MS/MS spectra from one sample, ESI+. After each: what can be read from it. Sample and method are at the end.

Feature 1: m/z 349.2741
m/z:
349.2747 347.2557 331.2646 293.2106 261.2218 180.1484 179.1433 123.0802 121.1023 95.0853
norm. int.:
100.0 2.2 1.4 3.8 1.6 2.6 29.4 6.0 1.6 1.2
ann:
[precursor] - - [C18H29O3+ (C4H8 lost)] [C18H29O+ (C4H8O2 lost)] - [C12H19O+] [C8H11O+] - [C7H11+]
What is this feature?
C22H37O3+; most likely C22H36O3 as [M+H]+. No structure assigned. (p = 0.93). Eluted at 8.2 min.
Candidates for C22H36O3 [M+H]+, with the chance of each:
- 12,15-Epoxy-13,14-dimethyleicosa-10,12,14-trienoic acid, CCCCCc1oc(C=CCCCCCCCCC(=O)O)c(C)c1C: 50%
- 10-(4-octylfuran-3-yl)dec-8-enoic acid, CCCCCCCCc1cocc1CC=CCCCCCCC(=O)O: 4%
- none of these: 46%

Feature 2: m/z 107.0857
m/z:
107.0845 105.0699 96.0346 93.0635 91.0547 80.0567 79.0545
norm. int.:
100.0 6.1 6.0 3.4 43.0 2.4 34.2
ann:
[precursor] - - - [C7H7+ (CH4 lost)] - [C6H7+ (C2H4 lost)]
Annotation?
Ion formula C8H11+; adduct and structure open. (p = 1.00). Eluted at 7.9 min.
Candidates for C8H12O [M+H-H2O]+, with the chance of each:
- 2,5-dimethylcyclohexa-2,4-dien-1-ol, CC1=CC=C(C)C(O)C1: 7%
- 1,5-dimethylcyclohexa-2,4-dien-1-ol, CC1=CC=CC(C)(O)C1: 6%
- 1,4-dimethylcyclohexa-2,4-dien-1-ol, CC1=CCC(C)(O)C=C1: 5%
- none of these: 82%

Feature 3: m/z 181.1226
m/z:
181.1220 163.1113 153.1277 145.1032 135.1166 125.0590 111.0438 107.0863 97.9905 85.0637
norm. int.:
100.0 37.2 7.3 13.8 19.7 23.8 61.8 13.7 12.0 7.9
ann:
[precursor] [C11H15O+ (H2O lost)] [C10H17O+ (CO lost)] - [C10H15+ (CH2O2 lost)] [C7H9O2+ (C4H8 lost)] [C6H7O2+ (C5H10 lost)] [C8H11+ (C3H6O2 lost)] - -
What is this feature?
C11H17O2+; most likely C11H16O2 as [M+H]+. No structure assigned. (p = 0.92). Eluted at 4.5 min.

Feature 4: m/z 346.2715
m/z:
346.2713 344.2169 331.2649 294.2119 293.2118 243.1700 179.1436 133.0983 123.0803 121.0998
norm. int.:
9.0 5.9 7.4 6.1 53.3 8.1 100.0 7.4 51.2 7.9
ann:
[precursor] - - - - - [C12H19O+] - [C8H11O+] -
What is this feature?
Ion formula C20H37NNaO2+; adduct and structure open. This ion alone may not settle the call. (p = 0.90). Eluted at 8.2 min.

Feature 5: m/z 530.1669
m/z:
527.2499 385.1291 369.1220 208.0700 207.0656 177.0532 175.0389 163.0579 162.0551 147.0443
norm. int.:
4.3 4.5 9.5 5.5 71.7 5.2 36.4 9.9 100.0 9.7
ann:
- [C21H21O7+] - - [C11H11O4+] - [C10H7O3+] - [C9H8NO2+] [C9H7O2+]
Which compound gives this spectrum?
C26H28NO11+; most likely C26H27NO11 as [M+H]+. No structure assigned. (p = 0.97). Eluted at 3.3 min.

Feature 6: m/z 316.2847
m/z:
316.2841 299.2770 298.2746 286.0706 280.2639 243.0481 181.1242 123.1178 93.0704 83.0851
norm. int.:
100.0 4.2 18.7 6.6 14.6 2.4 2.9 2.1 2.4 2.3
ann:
[precursor] - [C18H36NO2+ (H2O lost)] - [C18H34NO+ (2 H2O lost)] - - - [C7H9+] [C6H11+]
Best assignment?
Ion formula C18H38NO3+; adduct and structure open. (p = 0.98). Eluted at 5.9 min.
Candidates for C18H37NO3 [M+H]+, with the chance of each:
- Prosopine, CC(O)CCCCCCCCCCC1CCC(O)C(CO)N1: 20%
- none of these: 80%

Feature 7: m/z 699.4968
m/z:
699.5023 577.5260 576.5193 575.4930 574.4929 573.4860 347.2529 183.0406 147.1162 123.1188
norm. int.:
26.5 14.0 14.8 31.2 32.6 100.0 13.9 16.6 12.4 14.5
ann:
[precursor] - - - - [C37H65O4+] - [C5H12O5P+] [C11H15+] -
Which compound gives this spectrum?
Ion formula C39H72O8P+; adduct and structure open. Likely class: Glycerophospholipids. (p = 0.92). Eluted at 12.7 min.
Candidates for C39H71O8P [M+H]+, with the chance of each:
- CCCCC=CCC=CCCCCCCCC(=O)OC(COC(=O)CCCCCCCC=CCCCCCCC)COP(=O)(O)OCC: 14%
- CCC=CCC=CCC=CCCCCCCCC(=O)OC(COC(=O)CCCCCCCCCCCCCCC)COP(=O)(O)OCC: 11%
- CCC=CCC=CCC=CCCCCCCCCCC(=O)OC(COC(=O)CCCCCCCCCCCCC)COP(=O)(O)OCC: 8%
- CCCC=CCCCCCCCC(=O)OCC(COP(=O)(O)OCC)OC(=O)CCCCCCCCCC=CCC=CCCCCCC: 8%
- CCCCCC=CCC=CCCCCCCCC(=O)OC(COC(=O)CCCCCCCC=CCCCCCC)COP(=O)(O)OCC: 7%
- none of these: 52%

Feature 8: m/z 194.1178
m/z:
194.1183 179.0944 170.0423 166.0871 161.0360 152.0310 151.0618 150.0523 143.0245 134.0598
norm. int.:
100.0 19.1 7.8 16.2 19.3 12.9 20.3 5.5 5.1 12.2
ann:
[precursor] [C10H13NO2+•] - [C9H12NO2+ (C2H4 lost)] - - [C8H9NO2+•] - - [C8H8NO+ (C3H8O lost)]
Which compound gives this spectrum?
C11H16NO2+; most likely C11H15NO2 as [M+H]+. No structure assigned. (p = 0.95). Eluted at 5.4 min.
Candidates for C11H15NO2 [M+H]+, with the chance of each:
- Ethyl 4-(dimethylamino)benzoate, CCOC(=O)c1ccc(N(C)C)cc1: 43%
- none of these: 57%

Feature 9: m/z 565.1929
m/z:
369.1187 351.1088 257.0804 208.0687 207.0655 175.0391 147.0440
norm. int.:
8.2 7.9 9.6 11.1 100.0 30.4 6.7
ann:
[C17H21O9+] - [C15H13O4+] - [C11H11O4+] [C10H7O3+] [C9H7O2+]
What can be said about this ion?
C27H33O13+; most likely C27H32O13 as [M+H]+. No structure assigned. (p = 0.96). Eluted at 3.4 min.

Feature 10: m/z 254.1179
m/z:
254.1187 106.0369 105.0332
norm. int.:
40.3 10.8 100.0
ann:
[precursor] - [C7H5O+]
What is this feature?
Ion formula C16H16NO2+; adduct and structure open. (p = 0.98). Eluted at 4.4 min.

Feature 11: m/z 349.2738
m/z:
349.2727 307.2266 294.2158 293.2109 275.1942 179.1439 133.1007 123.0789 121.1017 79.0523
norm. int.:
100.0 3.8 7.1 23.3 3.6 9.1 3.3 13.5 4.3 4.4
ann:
- [C19H31O3+ (C3H6 lost)] - [C18H29O3+ (C4H8 lost)] - [C12H19O+] [C10H13+] - [C9H13+] -
Identity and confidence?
Ion formula C22H37O3+; adduct and structure open. (p = 0.95). Eluted at 10.2 min.

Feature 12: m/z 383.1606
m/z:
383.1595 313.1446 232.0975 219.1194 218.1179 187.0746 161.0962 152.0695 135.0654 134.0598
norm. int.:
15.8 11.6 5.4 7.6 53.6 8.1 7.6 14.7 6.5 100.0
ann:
[precursor] - [C13H14NO3+] - [C13H16NO2+] [C12H11O2+] [C11H13O+] [C8H10NO2+] - [C8H8NO+]
Best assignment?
C21H23N2O5+; most likely C21H22N2O5 as [M+H]+. No structure assigned. (p = 0.92). Eluted at 7.2 min.

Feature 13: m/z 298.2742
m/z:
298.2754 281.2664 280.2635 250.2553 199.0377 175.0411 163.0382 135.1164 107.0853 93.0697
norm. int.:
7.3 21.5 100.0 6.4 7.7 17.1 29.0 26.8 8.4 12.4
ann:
[precursor] - [C18H34NO+ (H2O lost)] - - - - [C10H15+] [C8H11+] [C7H9+]
What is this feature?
Ion formula C18H36NO2+; adduct and structure open. (p = 0.99). Eluted at 6.1 min.

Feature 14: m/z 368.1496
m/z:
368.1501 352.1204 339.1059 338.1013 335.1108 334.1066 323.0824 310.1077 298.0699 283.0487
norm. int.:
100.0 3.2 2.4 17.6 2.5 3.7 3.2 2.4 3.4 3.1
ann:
[precursor] - - [C19H16NO5+ (C2H6 lost)] - [C20H16NO4+ (CH6O lost)] - [C18H16NO4+ (C3H6O lost)] [C16H12NO5+ (C5H10 lost)] -
What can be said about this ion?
C21H22NO5+; most likely C21H21NO5 as [M+H]+. No structure assigned. Likely class: Quinolines and derivatives. (p = 0.97). Eluted at 7.7 min.

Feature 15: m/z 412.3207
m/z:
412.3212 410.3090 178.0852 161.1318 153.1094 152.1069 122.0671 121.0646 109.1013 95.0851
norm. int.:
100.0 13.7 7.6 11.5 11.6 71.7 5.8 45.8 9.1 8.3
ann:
[precursor] - [C10H12NO2+] [C12H17+] - [C9H14NO+] - [C8H9O+] [C8H13+] [C7H11+]
Identity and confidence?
Ion formula C27H42NO2+; adduct and structure open. (p = 0.98). Eluted at 9.1 min.

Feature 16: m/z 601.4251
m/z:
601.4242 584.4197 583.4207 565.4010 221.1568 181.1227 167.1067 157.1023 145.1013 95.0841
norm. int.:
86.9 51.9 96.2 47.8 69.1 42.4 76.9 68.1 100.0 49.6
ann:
[precursor] - - - - [C11H17O2+] [C10H15O2+] - [C11H13+] -
Best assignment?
Ion formula C40H57O4+; adduct and structure open. Likely class: Prenol lipids. (p = 1.00). Eluted at 9.4 min.

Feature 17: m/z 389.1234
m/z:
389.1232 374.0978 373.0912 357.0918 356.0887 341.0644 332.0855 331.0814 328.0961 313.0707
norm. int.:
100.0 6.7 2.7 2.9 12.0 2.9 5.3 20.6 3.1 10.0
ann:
[precursor] - [C19H17O8+ (CH4 lost)] - [C19H16O7+•] [C18H13O7+ (C2H8O lost)] - [C17H15O7+ (C3H6O lost)] - [C17H13O6+ (C3H8O2 lost)]
What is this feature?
[M+H]+ of C20H20O8: Artemetin, COc1ccc(-c2oc3cc(OC)c(OC)c(O)c3c(=O)c2OC)cc1OC, or an isomer much like it. Likely class: Flavonoids. (p = 0.98). Eluted at 5.3 min.
Candidates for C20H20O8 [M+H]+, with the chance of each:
- Artemetin, COc1ccc(-c2oc3cc(OC)c(OC)c(O)c3c(=O)c2OC)cc1OC: 21%
- none of these: 79%

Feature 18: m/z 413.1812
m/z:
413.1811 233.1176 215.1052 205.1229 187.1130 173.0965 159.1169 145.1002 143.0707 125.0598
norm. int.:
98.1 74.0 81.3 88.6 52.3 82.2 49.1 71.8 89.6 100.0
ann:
[precursor] [C14H17O3+] - [C13H17O2+] - [C12H13O+] [C12H15+] [C11H13+] [C7H11O3+] [C7H9O2+]
Which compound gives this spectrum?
Ion formula C20H29O9+; adduct and structure open. (p = 1.00). Eluted at 3.5 min.

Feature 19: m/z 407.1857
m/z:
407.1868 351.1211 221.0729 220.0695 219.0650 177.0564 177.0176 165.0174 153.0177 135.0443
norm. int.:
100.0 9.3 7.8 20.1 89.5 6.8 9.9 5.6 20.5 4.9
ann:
[precursor] - - - [C12H11O4+] - [C9H5O4+] [C8H5O4+] [C7H5O4+] [C8H7O2+]
Identity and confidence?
C25H27O5+; most likely C25H26O5 as [M+H]+. No structure assigned. (p = 0.92). Eluted at 8.5 min.
Candidates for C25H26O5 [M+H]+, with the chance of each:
- CC(C)=CCc1cccc(C2CC(=O)c3c(O)cc4c(c3O2)C=CC(C)(C)O4)c1O: 8%
- CC(C)=CCc1cc(C2CC(=O)c3c(O)cc4c(c3O2)C=CC(C)(C)O4)ccc1O: 5%
- none of these: 87%

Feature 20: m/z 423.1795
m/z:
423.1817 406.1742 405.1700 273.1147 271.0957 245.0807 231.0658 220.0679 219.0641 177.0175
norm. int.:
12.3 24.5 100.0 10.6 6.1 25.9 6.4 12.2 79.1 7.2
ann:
[precursor] - [C25H25O5+ (H2O lost)] - [C16H15O4+] [C14H13O4+] [C13H11O4+] - [C12H11O4+] [C9H5O4+]
What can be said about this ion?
C25H27O6+; most likely C25H26O6 as [M+H]+. No structure assigned. Likely class: Flavonoids. (p = 0.97). Eluted at 7.2 min.
Candidates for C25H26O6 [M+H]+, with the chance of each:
- C=C(C)C(O)Cc1cc(C2CC(=O)c3c(O)cc4c(c3O2)C=CC(C)(C)O4)ccc1O (in silico): 15%
- none of these: 85%

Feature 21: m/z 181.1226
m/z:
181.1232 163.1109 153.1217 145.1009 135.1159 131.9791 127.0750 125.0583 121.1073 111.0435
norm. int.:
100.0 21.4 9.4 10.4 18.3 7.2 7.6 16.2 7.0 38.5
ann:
[precursor] [C11H15O+ (H2O lost)] - [C11H13+ (2 H2O lost)] [C10H15+ (CH2O2 lost)] - [C7H11O2+ (C4H6 lost)] - - [C6H7O2+ (C5H10 lost)]
What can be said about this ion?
C11H17O2+; most likely C11H16O2 as [M+H]+. No structure assigned. (p = 0.90). Eluted at 6.7 min.
Candidates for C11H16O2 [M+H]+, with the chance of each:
- Dihydroactinidiolide, CC1(C)CCCC2(C)OC(=O)C=C12: 26%
- 2,2,3-trimethyl-3,5,6,7-tetrahydro-1-benzofuran-4-one, CC1C2=C(CCCC2=O)OC1(C)C: 11%
- C=C1C(=O)OCC2(C)CCCCC12: 9%
- none of these: 54%

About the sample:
Organism or sample type: Citrus sinensis
MS platform: maXis 4G
Preparation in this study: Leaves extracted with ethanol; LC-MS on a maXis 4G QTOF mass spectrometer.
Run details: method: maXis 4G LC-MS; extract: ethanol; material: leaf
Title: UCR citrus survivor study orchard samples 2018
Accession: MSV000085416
